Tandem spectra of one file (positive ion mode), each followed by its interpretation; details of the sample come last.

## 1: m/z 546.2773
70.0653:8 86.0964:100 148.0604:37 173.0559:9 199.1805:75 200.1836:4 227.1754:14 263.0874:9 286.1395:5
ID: Ion C23H40N5O10+, likely [M+H]+ of C23H39N5O10; structure open. Class: Polypeptides. tR 2.7 min.
Fragment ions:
  70.0653 = C4H8N+
  86.0964 = C5H12N+
  148.0604 = C5H10NO4+
  173.0559 = C6H9N2O4+
  199.1805 = C11H23N2O+
  227.1754 = C12H23N2O2+
  263.0874 = C9H15N2O7+
  286.1395 = C12H20N3O5+

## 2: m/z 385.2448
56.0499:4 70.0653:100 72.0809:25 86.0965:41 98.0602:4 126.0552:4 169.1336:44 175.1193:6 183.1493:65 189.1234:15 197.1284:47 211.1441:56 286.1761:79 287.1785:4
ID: Ion C18H33N4O5+, likely [M+H]+ of C18H32N4O5; structure open. Class: Polypeptides. tR 2.7 min.
Structure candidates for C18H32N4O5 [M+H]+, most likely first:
  CC(C)CC(NC(=O)C1CCCN1C(=O)C(N)C(C)C)C(=O)NCC(=O)O (in silico), p=14%
  CCC(C)C(NC(=O)C1CCCN1C(=O)C(N)C(C)C)C(=O)NCC(=O)O (in silico), p=5%
  not listed, p=81%
Fragment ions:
  56.0499 = C3H6N+
  70.0653 = C4H8N+
  72.0809 = C4H10N+
  86.0965 = C5H12N+
  98.0602 = C5H8NO+
  126.0552 = C6H8NO2+
  169.1336 = C9H17N2O+
  175.1193 = C6H15N4O2+
  183.1493 = C10H19N2O+
  189.1234 = C8H17N2O3+
  197.1284 = C10H17N2O2+
  211.1441 = C11H19N2O2+
  286.1761 = C13H24N3O4+ (loss of C5H9NO)

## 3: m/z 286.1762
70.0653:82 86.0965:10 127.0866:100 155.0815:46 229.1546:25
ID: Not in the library, but it fragments like diprotin A (CCC(C)C(N)C(=O)N1CCCC1C(=O)NC(C(=O)O)C(C)CC) offset by -56.0626 = -C4H8. That gives C13H23N3O4 ([M+H]+). Treat the relationship as a lead only. May be an in-source fragment of scan 2. tR 2.7 min.
Fragment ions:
  70.0653 = C4H8N+
  86.0965 = C5H12N+
  127.0866 = C6H11N2O+
  155.0815 = C7H11N2O2+
  229.1546 = C11H21N2O3+ (loss of C2H3NO)

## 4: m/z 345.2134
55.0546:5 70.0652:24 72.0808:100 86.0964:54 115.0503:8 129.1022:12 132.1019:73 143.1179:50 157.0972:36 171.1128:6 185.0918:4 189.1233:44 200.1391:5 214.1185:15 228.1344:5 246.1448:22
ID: Ion C15H29N4O5+, likely [M+H]+ of C15H28N4O5; structure open. Class: Polypeptides. tR 2.8 min.
Fragment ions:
  55.0546 = C4H7+
  70.0652 = C4H8N+
  72.0808 = C4H10N+
  86.0964 = C5H12N+
  115.0503 = C4H7N2O2+
  129.1022 = C6H13N2O+
  132.1019 = C6H14NO2+
  143.1179 = C7H15N2O+
  157.0972 = C7H13N2O2+
  171.1128 = C8H15N2O2+
  185.0918 = C8H13N2O3+
  189.1233 = C8H17N2O3+
  200.1391 = C9H18N3O2+
  214.1185 = C9H16N3O3+
  228.1344 = C10H18N3O3+
  246.1448 = C10H20N3O4+ (loss of C5H9NO)

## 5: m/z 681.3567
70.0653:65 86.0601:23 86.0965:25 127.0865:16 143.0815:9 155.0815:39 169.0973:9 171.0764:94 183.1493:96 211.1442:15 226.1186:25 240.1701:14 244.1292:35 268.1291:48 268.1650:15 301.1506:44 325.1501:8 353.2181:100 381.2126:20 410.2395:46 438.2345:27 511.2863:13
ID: Ion C30H49N8O10+, likely [M+H]+ of C30H48N8O10; structure open. tR 2.8 min.
Fragment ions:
  70.0653 = C4H8N+
  86.0601 = C4H8NO+
  86.0965 = C5H12N+
  127.0865 = C6H11N2O+
  143.0815 = C6H11N2O2+
  155.0815 = C7H11N2O2+
  169.0973 = C8H13N2O2+
  171.0764 = C7H11N2O3+
  183.1493 = C10H19N2O+
  211.1442 = C11H19N2O2+
  226.1186 = C10H16N3O3+
  240.1701 = C12H22N3O2+
  244.1292 = C10H18N3O4+
  268.1291 = C12H18N3O4+
  268.1650 = C13H22N3O3+
  301.1506 = C12H21N4O5+
  511.2863 = C23H39N6O7+

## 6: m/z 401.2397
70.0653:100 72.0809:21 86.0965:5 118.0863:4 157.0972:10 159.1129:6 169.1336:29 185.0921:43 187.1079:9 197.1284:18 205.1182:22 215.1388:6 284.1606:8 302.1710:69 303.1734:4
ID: Ion C18H33N4O6+, likely [M+H]+ of C18H32N4O6; structure open. Class: Polypeptides. tR 2.8 min.
Structure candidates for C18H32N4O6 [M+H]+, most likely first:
  CC(C)C(N)C(=O)N1CCCC1C(=O)NC(CO)C(=O)NC(C(=O)O)C(C)C (in silico), p=22%
  not listed, p=78%
Fragment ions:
  70.0653 = C4H8N+
  72.0809 = C4H10N+
  86.0965 = C5H12N+
  118.0863 = C5H12NO2+
  157.0972 = C7H13N2O2+
  159.1129 = C7H15N2O2+
  169.1336 = C9H17N2O+
  185.0921 = C8H13N2O3+
  187.1079 = C8H15N2O3+
  197.1284 = C10H17N2O2+
  205.1182 = C8H17N2O4+
  215.1388 = C10H19N2O3+
  284.1606 = C13H22N3O4+
  302.1710 = C13H24N3O5+ (loss of C5H9NO)

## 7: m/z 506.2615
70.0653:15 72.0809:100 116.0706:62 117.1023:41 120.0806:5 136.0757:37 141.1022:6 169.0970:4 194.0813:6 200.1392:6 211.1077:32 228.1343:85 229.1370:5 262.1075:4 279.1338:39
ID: Ion C24H36N5O7+, likely [M+H]+ of C24H35N5O7; structure open. tR 2.8 min.
Structure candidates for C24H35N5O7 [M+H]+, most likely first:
  CC(C)C(N)C(=O)NC(CCC(N)=O)C(=O)NC(Cc1ccc(O)cc1)C(=O)N1CCCC1C(=O)O (in silico), p=22%
  not listed, p=78%
Fragment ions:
  70.0653 = C4H8N+
  72.0809 = C4H10N+
  116.0706 = C5H10NO2+
  117.1023 = C5H13N2O+
  120.0806 = C8H10N+
  136.0757 = C8H10NO+
  141.1022 = C7H13N2O+
  169.0970 = C8H13N2O2+
  194.0813 = C10H12NO3+
  200.1392 = C9H18N3O2+
  211.1077 = C10H15N2O3+
  228.1343 = C10H18N3O3+
  262.1075 = C14H16NO4+
  279.1338 = C14H19N2O4+

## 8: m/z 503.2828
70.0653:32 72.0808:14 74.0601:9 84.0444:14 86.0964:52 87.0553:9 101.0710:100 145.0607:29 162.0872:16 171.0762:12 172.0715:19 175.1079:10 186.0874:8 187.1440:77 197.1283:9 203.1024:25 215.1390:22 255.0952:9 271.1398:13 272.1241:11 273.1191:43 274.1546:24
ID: Ion C21H39N6O8+, likely [M+H]+ of C21H38N6O8; structure open. tR 2.8 min.
Fragment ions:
  70.0653 = C4H8N+
  72.0808 = C4H10N+
  74.0601 = C3H8NO+
  84.0444 = C4H6NO+
  86.0964 = C5H12N+
  87.0553 = C3H7N2O+
  101.0710 = C4H9N2O+
  145.0607 = C5H9N2O3+
  162.0872 = C5H12N3O3+
  171.0762 = C7H11N2O3+
  172.0715 = C6H10N3O3+
  175.1079 = C7H15N2O3+
  186.0874 = C7H12N3O3+
  187.1440 = C9H19N2O2+
  197.1283 = C10H17N2O2+
  203.1024 = C8H15N2O4+
  215.1390 = C10H19N2O3+
  271.1398 = C11H19N4O4+
  272.1241 = C11H18N3O5+
  273.1191 = C10H17N4O5+
  274.1546 = C15H20N3O2+

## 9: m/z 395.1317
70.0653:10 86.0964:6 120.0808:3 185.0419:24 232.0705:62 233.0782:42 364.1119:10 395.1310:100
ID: Neutral formula C17H24O9 ([M+Na]+); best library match Syringin, SMILES COc1cc(C=CCO)cc(OC)c1OC1OC(CO)C(O)C(O)C1O. Stereochemistry is not determined. (Organooxygen compounds). tR 2.8 min.
Fragment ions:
  185.0419 = C6H10NaO5+
  232.0705 = C11H13NaO4+•
  233.0782 = C11H14NaO4+
  364.1119 = C16H21NaO8+•
  395.1310 = C17H24NaO9+ precursor

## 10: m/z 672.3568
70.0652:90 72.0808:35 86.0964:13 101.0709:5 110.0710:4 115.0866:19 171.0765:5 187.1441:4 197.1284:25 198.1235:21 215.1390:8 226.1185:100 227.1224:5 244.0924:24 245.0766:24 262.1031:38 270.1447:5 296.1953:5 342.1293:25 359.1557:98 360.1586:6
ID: Ion C29H50N7O11+, likely [M+H]+ of C29H49N7O11; structure open. Class: Carboxylic acids and derivatives. tR 2.8 min.
Fragment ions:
  70.0652 = C4H8N+
  72.0808 = C4H10N+
  86.0964 = C5H12N+
  101.0709 = C4H9N2O+
  110.0710 = C5H8N3+
  115.0866 = C5H11N2O+
  171.0765 = C7H11N2O3+
  187.1441 = C9H19N2O2+
  197.1284 = C10H17N2O2+
  198.1235 = C9H16N3O2+
  215.1390 = C10H19N2O3+
  226.1185 = C10H16N3O3+
  244.0924 = C9H14N3O5+
  245.0766 = C9H13N2O6+
  262.1031 = C9H16N3O6+
  270.1447 = C12H20N3O4+
  342.1293 = C14H20N3O7+

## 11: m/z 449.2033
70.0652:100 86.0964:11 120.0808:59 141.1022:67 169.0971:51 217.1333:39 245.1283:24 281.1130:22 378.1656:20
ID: Ion C21H29N4O7+, likely [M+H]+ of C21H28N4O7; structure open. Class: Polypeptides. tR 2.8 min.
Structure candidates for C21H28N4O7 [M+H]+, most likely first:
  CC(N)C(=O)N1CCCC1C(=O)NC(Cc1ccccc1)C(=O)NC(CC(=O)O)C(=O)O (in silico), p=22%
  not listed, p=78%
Fragment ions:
  70.0652 = C4H8N+
  86.0964 = C5H12N+
  120.0808 = C8H10N+
  141.1022 = C7H13N2O+
  169.0971 = C8H13N2O2+
  217.1333 = C13H17N2O+
  245.1283 = C14H17N2O2+
  281.1130 = C13H17N2O5+
  378.1656 = C18H24N3O6+ (loss of C3H5NO)

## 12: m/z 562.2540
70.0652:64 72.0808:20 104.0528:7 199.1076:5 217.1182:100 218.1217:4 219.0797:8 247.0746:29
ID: Composition C23H40N5O9S+; not identified further. Class: Carboxylic acids and derivatives. tR 2.8 min.
Fragment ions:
  70.0652 = C4H8N+
  72.0808 = C4H10N+
  104.0528 = C4H10NS+
  199.1076 = C9H15N2O3+
  217.1182 = C9H17N2O4+

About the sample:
Source given for the study: Mammalia
Acquired on: Q Exactive
Sample: extract: 50% methanol; material: in vitro digested food; method: LC-MS/MS, Q Exactive, DDA
Data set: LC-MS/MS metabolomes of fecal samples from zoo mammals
Keywords: Feces
